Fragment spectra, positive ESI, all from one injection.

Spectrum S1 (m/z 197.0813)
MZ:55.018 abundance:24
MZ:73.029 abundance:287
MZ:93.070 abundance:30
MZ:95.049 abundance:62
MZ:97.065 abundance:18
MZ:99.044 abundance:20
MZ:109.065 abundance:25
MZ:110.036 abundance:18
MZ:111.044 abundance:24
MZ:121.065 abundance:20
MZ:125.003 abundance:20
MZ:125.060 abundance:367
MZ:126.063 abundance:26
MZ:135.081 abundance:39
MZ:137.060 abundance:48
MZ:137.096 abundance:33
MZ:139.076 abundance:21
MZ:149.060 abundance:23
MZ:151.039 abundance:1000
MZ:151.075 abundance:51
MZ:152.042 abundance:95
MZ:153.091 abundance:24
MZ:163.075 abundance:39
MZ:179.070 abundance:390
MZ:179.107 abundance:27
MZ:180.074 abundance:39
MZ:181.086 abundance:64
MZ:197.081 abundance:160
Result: Ion C10H13O4+, likely [M+H]+ of C10H12O4; structure open. Class: Organooxygen compounds. Estimated probability 0.99. RT = 132 s.
Structure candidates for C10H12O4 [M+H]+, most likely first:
beta-Hydroxypropiovanillone, COc1cc(C(=O)CCO)ccc1O: 0.12
none of these: 0.88
Fragment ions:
197.081: C10H13O4+ precursor
179.070: C10H11O3+ loss of H2O
151.075: C9H11O2+ loss of CH2O2
151.039: C8H7O3+ loss of C2H6O
137.060: C8H9O2+ loss of C2H4O2
125.060: C7H9O2+ loss of C3H4O2
95.049: C6H7O+
73.029: C3H5O2+

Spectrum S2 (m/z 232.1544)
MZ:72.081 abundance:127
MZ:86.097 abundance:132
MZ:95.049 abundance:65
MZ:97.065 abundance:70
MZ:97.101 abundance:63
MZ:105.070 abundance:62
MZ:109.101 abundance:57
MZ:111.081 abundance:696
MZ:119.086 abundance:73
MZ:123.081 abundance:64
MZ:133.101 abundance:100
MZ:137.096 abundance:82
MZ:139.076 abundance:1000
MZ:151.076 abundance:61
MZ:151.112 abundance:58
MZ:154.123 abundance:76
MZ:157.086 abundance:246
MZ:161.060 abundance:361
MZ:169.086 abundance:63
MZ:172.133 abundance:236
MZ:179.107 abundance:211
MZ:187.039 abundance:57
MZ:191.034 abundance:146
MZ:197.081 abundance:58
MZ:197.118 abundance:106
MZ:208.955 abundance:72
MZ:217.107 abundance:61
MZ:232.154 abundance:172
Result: Composition C11H22NO4+; not identified further. Estimated probability 1.00. RT = 133 s.
Fragment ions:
232.154: C11H22NO4+ precursor
197.118: C11H17O3+ loss of H2O + NH3
179.107: C11H15O2+ loss of 2 H2O + NH3
172.133: C9H18NO2+ loss of C2H4O2
169.086: C9H13O3+ loss of C2H9NO
157.086: C8H13O3+ loss of C3H9NO
154.123: C9H16NO+ loss of C2H6O3
151.112: C10H15O+ loss of CH7NO3
151.076: C9H11O2+ loss of C2H11NO2
139.076: C8H11O2+ loss of C3H11NO2
137.096: C9H13O+ loss of C2H9NO3
133.101: C10H13+ loss of CH9NO4
123.081: C8H11O+
119.086: C9H11+
111.081: C7H11O+
109.101: C8H13+
105.070: C8H9+
97.101: C7H13+
97.065: C6H9O+
95.049: C6H7O+

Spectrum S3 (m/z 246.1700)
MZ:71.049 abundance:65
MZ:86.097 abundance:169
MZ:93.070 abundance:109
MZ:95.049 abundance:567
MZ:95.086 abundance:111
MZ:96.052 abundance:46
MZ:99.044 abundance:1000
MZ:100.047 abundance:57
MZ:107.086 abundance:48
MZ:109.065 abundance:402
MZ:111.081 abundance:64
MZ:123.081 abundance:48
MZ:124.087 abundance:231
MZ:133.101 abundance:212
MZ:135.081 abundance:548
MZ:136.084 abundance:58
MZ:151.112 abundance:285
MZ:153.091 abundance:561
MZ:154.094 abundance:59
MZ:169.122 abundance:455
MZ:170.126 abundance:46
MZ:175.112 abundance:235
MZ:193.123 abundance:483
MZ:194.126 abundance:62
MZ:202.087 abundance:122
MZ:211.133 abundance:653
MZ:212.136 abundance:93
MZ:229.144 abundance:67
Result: Composition C12H24NO4+; not identified further. Estimated probability 1.00. RT = 133 s.
Fragment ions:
229.144: C12H21O4+ loss of NH3
211.133: C12H19O3+ loss of H2O + NH3
193.123: C12H17O2+ loss of 2 H2O + NH3
175.112: C12H15O+ loss of H9NO3
169.122: C10H17O2+ loss of C2H7NO2
153.091: C9H13O2+ loss of C3H11NO2
151.112: C10H15O+ loss of C2H9NO3
135.081: C9H11O+
133.101: C10H13+
123.081: C8H11O+
111.081: C7H11O+
109.065: C7H9O+
107.086: C8H11+
99.044: C5H7O2+
95.086: C7H11+
95.049: C6H7O+
93.070: C7H9+
71.049: C4H7O+

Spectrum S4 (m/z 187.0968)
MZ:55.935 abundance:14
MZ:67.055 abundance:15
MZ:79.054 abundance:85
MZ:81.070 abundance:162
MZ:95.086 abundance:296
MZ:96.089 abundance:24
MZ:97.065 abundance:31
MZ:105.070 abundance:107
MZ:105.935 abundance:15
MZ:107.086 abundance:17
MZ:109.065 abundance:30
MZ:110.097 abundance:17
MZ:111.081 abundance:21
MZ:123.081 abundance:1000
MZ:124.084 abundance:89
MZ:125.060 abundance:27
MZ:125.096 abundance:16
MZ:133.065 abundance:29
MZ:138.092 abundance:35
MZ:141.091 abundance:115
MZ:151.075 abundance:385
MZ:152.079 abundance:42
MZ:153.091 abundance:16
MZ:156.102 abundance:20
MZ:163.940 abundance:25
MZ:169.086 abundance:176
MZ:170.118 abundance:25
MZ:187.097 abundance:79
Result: Ion C9H15O4+, likely [M+H]+ of C9H14O4; structure open. Estimated probability 0.96. RT = 133 s.
Fragment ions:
187.097: C9H15O4+ precursor
169.086: C9H13O3+ loss of H2O
151.075: C9H11O2+ loss of 2 H2O
141.091: C8H13O2+ loss of CH2O2
123.081: C8H11O+ loss of CH2O2 + H2O
105.070: C8H9+ loss of CH6O4
95.086: C7H11+ loss of C2H4O4
81.070: C6H9+
79.054: C6H7+

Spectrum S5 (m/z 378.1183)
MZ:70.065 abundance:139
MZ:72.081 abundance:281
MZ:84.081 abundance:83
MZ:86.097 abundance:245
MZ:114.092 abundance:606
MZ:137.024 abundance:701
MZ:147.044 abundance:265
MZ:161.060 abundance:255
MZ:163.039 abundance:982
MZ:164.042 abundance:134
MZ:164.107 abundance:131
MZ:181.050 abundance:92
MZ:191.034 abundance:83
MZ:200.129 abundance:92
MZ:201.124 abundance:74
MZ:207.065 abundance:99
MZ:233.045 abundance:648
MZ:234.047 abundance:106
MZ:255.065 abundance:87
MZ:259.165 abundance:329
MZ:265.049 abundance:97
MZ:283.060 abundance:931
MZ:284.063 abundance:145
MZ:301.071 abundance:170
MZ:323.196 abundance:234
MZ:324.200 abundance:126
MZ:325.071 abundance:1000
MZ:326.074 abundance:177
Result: Composition C18H20NO8+; not identified further. Estimated probability 0.99. RT = 134 s.
Fragment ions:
325.071: C18H13O6+ loss of 2 H2O + NH3
301.071: C16H13O6+ loss of C2H7NO2
283.060: C16H11O5+ loss of C2H9NO3
265.049: C16H9O4+
255.065: C15H11O4+
233.045: C12H9O5+
207.065: C11H11O4+
191.034: C10H7O4+
181.050: C9H9O4+
164.107: C10H14NO+
163.039: C9H7O3+
161.060: C10H9O2+
147.044: C9H7O2+
137.024: C7H5O3+

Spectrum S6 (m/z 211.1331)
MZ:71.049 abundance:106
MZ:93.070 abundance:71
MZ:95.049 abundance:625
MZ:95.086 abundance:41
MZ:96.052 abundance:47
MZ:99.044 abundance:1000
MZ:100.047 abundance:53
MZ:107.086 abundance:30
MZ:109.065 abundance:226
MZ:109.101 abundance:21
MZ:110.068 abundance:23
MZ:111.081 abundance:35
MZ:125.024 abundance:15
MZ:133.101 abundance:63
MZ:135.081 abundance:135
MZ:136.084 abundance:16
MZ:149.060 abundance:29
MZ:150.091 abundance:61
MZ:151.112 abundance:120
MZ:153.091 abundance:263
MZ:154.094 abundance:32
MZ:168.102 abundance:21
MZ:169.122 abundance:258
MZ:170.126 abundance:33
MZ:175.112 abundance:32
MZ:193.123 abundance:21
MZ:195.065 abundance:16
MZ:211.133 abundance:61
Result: Composition C12H19O3+; not identified further. Estimated probability 1.00. RT = 136 s.
Fragment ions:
211.133: C12H19O3+ precursor
169.122: C10H17O2+ loss of C2H2O
153.091: C9H13O2+ loss of C3H6O
151.112: C10H15O+ loss of C2H4O2
135.081: C9H11O+ loss of C3H8O2
133.101: C10H13+ loss of C2H6O3
109.065: C7H9O+
99.044: C5H7O2+
95.086: C7H11+
95.049: C6H7O+
93.070: C7H9+
71.049: C4H7O+

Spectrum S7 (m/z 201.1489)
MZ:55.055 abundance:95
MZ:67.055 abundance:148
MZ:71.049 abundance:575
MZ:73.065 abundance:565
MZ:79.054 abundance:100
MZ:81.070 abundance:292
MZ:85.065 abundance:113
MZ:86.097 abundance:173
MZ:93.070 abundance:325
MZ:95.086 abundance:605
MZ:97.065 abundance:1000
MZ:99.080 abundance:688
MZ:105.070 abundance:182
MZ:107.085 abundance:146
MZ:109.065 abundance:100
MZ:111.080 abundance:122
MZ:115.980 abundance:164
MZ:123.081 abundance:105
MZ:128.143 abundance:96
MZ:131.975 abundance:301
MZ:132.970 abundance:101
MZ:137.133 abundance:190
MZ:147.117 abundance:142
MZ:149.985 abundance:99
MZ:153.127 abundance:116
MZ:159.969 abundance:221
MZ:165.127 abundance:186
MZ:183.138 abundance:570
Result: Formula only (level 4): ion C11H21O3+; adduct uncertain. RT = 137 s.
Fragment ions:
183.138: C11H19O2+ loss of H2O
165.127: C11H17O+ loss of 2 H2O
153.127: C10H17O+ loss of CH4O2
147.117: C11H15+ loss of 3 H2O
137.133: C10H17+ loss of CH2O2 + H2O
123.081: C8H11O+ loss of C3H10O2
111.080: C7H11O+ loss of C4H10O2
109.065: C7H9O+ loss of C4H12O2
107.085: C8H11+ loss of C3H10O3
105.070: C8H9+ loss of C3H12O3
99.080: C6H11O+
97.065: C6H9O+
95.086: C7H11+
93.070: C7H9+
85.065: C5H9O+
81.070: C6H9+
79.054: C6H7+
73.065: C4H9O+
71.049: C4H7O+
67.055: C5H7+
55.055: C4H7+

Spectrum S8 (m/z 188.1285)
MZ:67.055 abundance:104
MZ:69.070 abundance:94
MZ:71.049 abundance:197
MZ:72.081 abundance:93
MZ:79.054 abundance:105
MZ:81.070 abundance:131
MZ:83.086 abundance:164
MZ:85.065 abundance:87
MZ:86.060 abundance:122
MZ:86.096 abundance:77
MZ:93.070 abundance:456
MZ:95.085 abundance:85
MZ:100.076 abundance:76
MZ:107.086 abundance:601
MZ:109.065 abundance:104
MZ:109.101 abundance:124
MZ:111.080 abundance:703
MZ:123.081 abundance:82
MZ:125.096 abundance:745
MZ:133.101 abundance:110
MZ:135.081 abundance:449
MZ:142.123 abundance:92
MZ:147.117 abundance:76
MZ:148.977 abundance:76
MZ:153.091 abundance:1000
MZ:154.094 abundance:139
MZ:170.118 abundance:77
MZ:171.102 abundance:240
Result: Ion C9H18NO3+, likely [M+NH4]+ of C9H14O3; structure open. Estimated probability 0.94. RT = 142 s.
Fragment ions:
171.102: C9H15O3+ loss of NH3
170.118: C9H16NO2+ loss of H2O
153.091: C9H13O2+ loss of H2O + NH3
135.081: C9H11O+ loss of 2 H2O + NH3
125.096: C8H13O+ loss of CH5NO2
123.081: C8H11O+ loss of CH7NO2
111.080: C7H11O+ loss of C2H7NO2
109.101: C8H13+ loss of CH5NO3
109.065: C7H9O+ loss of C2H9NO2
107.086: C8H11+ loss of CH7NO3
95.085: C7H11+ loss of C2H7NO3
93.070: C7H9+ loss of C2H9NO3
85.065: C5H9O+
83.086: C6H11+
81.070: C6H9+
79.054: C6H7+
71.049: C4H7O+
69.070: C5H9+
67.055: C5H7+

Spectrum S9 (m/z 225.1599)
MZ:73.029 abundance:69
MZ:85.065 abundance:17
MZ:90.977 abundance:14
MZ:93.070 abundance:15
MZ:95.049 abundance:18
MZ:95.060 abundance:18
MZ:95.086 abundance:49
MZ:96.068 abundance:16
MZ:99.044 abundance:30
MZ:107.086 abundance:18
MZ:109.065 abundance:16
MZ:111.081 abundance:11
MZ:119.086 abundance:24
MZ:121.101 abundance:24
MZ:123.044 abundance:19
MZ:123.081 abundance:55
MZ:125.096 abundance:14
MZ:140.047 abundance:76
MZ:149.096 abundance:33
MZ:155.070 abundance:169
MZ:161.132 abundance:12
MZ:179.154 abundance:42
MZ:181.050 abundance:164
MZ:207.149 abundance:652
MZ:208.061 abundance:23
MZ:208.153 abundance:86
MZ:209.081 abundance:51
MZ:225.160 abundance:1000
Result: Ion C12H21N2O2+, likely [M+H]+ of C12H20N2O2; structure open. Estimated probability 0.97. RT = 142 s.
Fragment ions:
225.160: C12H21N2O2+ precursor
207.149: C12H19N2O+ loss of H2O
179.154: C11H19N2+ loss of CH2O2
149.096: C10H13O+ loss of C2H8N2O
123.081: C8H11O+
99.044: C5H7O2+
95.086: C7H11+
73.029: C3H5O2+

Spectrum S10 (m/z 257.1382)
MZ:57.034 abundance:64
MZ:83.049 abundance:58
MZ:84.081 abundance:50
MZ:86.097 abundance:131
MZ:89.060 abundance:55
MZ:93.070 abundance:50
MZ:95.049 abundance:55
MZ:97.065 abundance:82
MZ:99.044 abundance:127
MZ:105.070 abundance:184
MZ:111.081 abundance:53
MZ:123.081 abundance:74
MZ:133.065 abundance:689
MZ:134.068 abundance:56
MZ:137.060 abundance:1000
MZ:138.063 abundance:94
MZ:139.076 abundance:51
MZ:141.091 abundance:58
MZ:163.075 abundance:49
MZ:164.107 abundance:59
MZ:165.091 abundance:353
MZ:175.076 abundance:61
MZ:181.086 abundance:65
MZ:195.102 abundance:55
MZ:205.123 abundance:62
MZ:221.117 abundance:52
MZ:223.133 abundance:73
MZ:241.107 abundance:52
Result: Formula only (level 4): ion C13H21O5+; adduct uncertain. RT = 143 s.
Fragment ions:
241.107: C12H17O5+ loss of CH4
221.117: C13H17O3+ loss of 2 H2O
195.102: C11H15O3+ loss of C2H6O2
181.086: C10H13O3+ loss of C3H8O2
175.076: C11H11O2+ loss of C2H10O3
165.091: C10H13O2+ loss of C3H8O3
163.075: C10H11O2+ loss of C3H10O3
141.091: C8H13O2+
139.076: C8H11O2+
137.060: C8H9O2+
133.065: C9H9O+
123.081: C8H11O+
111.081: C7H11O+
105.070: C8H9+
99.044: C5H7O2+
97.065: C6H9O+
95.049: C6H7O+
93.070: C7H9+
89.060: C4H9O2+
83.049: C5H7O+
57.034: C3H5O+

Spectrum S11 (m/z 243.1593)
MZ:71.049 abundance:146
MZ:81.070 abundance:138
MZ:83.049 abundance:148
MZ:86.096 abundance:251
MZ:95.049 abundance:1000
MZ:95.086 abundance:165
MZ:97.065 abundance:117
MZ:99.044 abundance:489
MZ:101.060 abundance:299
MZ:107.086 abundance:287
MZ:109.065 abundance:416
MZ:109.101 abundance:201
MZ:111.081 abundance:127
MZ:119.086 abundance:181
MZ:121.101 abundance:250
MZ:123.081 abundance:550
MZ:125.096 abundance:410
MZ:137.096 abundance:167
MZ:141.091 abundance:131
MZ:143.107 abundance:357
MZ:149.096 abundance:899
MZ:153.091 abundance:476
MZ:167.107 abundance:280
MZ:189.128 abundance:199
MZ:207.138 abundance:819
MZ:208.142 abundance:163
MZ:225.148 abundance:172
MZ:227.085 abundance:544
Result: The ion is best explained as C13H23O4+. RT = 146 s.
Fragment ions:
225.148: C13H21O3+ loss of H2O
207.138: C13H19O2+ loss of 2 H2O
189.128: C13H17O+ loss of 3 H2O
167.107: C10H15O2+ loss of C3H8O2
153.091: C9H13O2+ loss of C4H10O2
149.096: C10H13O+ loss of C3H10O3
143.107: C8H15O2+
141.091: C8H13O2+
137.096: C9H13O+
125.096: C8H13O+
123.081: C8H11O+
121.101: C9H13+
119.086: C9H11+
111.081: C7H11O+
109.101: C8H13+
109.065: C7H9O+
107.086: C8H11+
101.060: C5H9O2+
99.044: C5H7O2+
97.065: C6H9O+
95.086: C7H11+
95.049: C6H7O+
83.049: C5H7O+
81.070: C6H9+
71.049: C4H7O+

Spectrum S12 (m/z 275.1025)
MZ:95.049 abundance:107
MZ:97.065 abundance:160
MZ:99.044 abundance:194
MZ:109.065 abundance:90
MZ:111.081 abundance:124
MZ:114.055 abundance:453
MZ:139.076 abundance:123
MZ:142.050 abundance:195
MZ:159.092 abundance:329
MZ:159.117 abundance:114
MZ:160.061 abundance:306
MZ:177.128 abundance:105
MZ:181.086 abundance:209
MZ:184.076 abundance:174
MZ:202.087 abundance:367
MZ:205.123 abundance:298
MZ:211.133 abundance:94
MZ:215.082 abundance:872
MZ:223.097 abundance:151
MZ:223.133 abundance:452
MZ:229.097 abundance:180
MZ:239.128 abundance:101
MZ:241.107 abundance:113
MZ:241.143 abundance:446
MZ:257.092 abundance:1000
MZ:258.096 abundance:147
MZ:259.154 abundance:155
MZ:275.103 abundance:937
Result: Ion C14H15N2O4+, likely [M+H]+ of C14H14N2O4; structure open. Estimated probability 0.84. RT = 148 s.
Fragment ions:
275.103: C14H15N2O4+ precursor
257.092: C14H13N2O3+ loss of H2O
229.097: C13H13N2O2+ loss of CH2O2
215.082: C12H11N2O2+ loss of C2H4O2
202.087: C12H12NO2+ loss of C2H3NO2
184.076: C12H10NO+ loss of C2H5NO3
181.086: C10H13O3+ loss of C4H2N2O
160.061: C6H10NO4+
159.117: C12H15+
159.092: C10H11N2+
142.050: C6H8NO3+
139.076: C8H11O2+
114.055: C5H8NO2+
111.081: C7H11O+
109.065: C7H9O+
99.044: C5H7O2+
97.065: C6H9O+
95.049: C6H7O+
